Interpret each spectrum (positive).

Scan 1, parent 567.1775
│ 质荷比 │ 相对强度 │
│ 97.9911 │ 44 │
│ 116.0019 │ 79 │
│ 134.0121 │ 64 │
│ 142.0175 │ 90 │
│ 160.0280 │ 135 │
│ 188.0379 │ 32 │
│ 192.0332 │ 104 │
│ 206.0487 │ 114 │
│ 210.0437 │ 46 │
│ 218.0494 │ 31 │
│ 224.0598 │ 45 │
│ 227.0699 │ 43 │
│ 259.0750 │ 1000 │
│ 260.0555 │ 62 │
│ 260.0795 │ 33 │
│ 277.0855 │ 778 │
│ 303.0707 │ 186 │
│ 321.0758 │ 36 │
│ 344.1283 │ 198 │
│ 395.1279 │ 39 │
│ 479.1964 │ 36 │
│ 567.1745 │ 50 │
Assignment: Not annotated. Elutes at 1.5 min.

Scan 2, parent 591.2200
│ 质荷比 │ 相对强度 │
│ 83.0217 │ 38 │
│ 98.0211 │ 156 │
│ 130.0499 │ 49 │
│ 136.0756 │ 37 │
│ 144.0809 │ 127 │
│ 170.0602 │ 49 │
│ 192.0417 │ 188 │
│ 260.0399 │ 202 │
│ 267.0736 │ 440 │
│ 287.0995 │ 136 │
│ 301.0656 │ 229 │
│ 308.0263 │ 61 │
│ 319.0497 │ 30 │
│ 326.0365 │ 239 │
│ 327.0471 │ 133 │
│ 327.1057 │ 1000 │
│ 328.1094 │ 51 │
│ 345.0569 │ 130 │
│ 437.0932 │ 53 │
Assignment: No annotation. Elutes at 1.5 min.

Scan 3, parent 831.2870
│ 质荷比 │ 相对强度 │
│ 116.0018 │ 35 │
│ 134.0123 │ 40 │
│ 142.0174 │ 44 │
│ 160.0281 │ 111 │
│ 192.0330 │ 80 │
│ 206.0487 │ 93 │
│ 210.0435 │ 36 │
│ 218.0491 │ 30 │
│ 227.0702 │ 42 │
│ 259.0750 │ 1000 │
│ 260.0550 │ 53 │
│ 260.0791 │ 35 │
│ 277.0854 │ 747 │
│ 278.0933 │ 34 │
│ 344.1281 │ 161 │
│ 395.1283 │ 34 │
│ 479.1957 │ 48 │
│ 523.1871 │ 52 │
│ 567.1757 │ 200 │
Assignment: Unknown. Elutes at 1.5 min.

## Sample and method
Species: Homo sapiens
MS platform: Q Exactive
Preparation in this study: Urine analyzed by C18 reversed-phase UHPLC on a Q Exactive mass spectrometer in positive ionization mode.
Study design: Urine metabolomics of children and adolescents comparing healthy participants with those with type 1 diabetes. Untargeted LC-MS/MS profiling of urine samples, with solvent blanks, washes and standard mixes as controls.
Method: C18 RP-UHPLC positive mode, Q Exactive
Clinical group: healthy
Material: urine
Dataset: SEED Grants - - Urine
Tags: GNPS, Urine, SEED Grants, Metabolomics
